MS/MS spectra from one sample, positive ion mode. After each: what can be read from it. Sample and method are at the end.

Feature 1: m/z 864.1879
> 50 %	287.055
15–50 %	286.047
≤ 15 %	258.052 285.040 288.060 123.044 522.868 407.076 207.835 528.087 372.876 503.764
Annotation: No annotation. RT 3.6 min.

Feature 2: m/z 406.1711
> 50 %	167.070 [C9H11O3+]
≤ 15 %	209.081 [C11H13O4+ loss of C6H15NO6] 177.055 [C10H9O3+]
Annotation: Likely formula C17H24O10 ([M+NH4]+, ion C17H28NO10+). Likely class: Organooxygen compounds. RT 3.6 min.
Possible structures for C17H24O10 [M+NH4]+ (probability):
COc1cc(CCC(=O)O)cc(OC)c1OC1OC(CO)C(O)C(O)C1O (in silico) (16%)
COc1cc(CCC(=O)OC2OC(CO)C(O)C(O)C2O)cc(OC)c1O (in silico) (3%)
not listed (81%)

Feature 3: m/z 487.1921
> 50 %	191.081 [C10H11N2O2+]
15–50 %	307.129 [C15H19N2O5+ loss of C6H12O6]
≤ 15 %	81.033 [C5H5O+] 325.140 [C15H21N2O6+ loss of C6H10O5] 175.086 [C10H11N2O+] 69.033 [C4H5O+] 99.044 [C5H7O2+]
Annotation: Composition C21H31N2O11+; not identified further. RT 3.6 min.

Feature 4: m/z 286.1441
> 50 %	107.049 [C7H7O+ hydroxybenzyl]
≤ 15 %	175.076 [C11H11O2+ loss of C6H9NO] 143.049 [C10H7O+ loss of C7H13NO2] 145.065 [C10H9O+ loss of C7H11NO2] 209.096 [C15H13O+ loss of C2H7NO2] 137.060 [C8H9O2+ loss of C9H11NO] 237.091 [C16H13O2+ loss of CH7NO]
Annotation: [M+H]+ of Coclaurine (C17H19NO3); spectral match. COc1cc2c(cc1O)C(Cc1ccc(O)cc1)NCC2. Class: Organoheterocyclic compounds / Isoquinolines and derivatives. RT 3.7 min.

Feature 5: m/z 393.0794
> 50 %	247.042 [C7H12NaO8+ loss of C9H6O2] 147.044 [C9H7O2+]
≤ 15 %	119.049 [C8H7O+] 169.025 [C9H6NaO2+] 274.845 205.974
Annotation: Likely formula C16H18O10 ([M+Na]+, ion C16H18NaO10+). RT 3.7 min.

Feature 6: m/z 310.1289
> 50 %	137.059 [C8H9O2+ loss of C7H11NO4]
≤ 15 %	114.055 [C5H8NO2+ loss of C10H12O4] 132.065 [C5H10NO3+ loss of C10H10O3] 179.070 [C10H11O3+ loss of C5H9NO3] 86.060 [C4H8NO+]
Annotation: Composition C15H20NO6+; not identified further. RT 3.7 min.

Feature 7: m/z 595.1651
> 50 %	325.070 [C18H13O6+] 379.081 337.070 [C19H13O6+]
15–50 %	391.081 349.070 295.060 [C17H11O5+] 403.081 409.091 421.091 307.060 [C18H11O5+] 355.080 [C19H15O7+] 427.099 [C22H19O9+ loss of C5H12O6] 439.101 361.070 457.107
≤ 15 %	481.111 [C25H21O10+ loss of C2H10O5] 365.101 [C21H17O6+] 463.100 [C25H19O9+ loss of C2H12O6]
Annotation: [M+H]+ of Vicenin 2 (C27H30O15); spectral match. O=c1cc(-c2ccc(O)cc2)oc2c(C3OC(CO)C(O)C(O)C3O)c(O)c(C3OC(CO)C(O)C(O)C3O)c(O)c12. (Phenylpropanoids and polyketides > Flavonoids). RT 3.7 min.

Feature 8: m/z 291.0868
> 50 %	139.039 [C7H7O3+ loss of C8H8O3] 123.044 [C7H7O2+ loss of C8H8O4]
15–50 %	147.044 [C9H7O2+ loss of C6H8O4]
≤ 15 %	161.060 [C10H9O2+ loss of C5H6O4] 119.049 [C8H7O+ loss of C7H8O5] 207.066 165.055 [C9H9O3+ loss of C6H6O3] 95.049 [C6H7O+ loss of C9H8O5] 179.071
Annotation: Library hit: epicatechin; C15H14O6; [M+H]+; Oc1cc(O)c2c(c1)OC(c1ccc(O)c(O)c1)C(O)C2. Ambiguous: 3`,4,4`,5,7-Pentahydroxyflavan (Oc1cc(O)c2c(c1)OC(c1ccc(O)c(O)c1)CC2O) fits too. Compound class: Phenylpropanoids and polyketides / Flavonoids. RT 3.8 min.

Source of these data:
Species: Piper arboreum
Method: Orbitrap ID-X, LC-MS/MS
Project: MZmine-GNPS FBMN-IIMN Workshop Prague 2021 Raw and Processeed Data
Keywords: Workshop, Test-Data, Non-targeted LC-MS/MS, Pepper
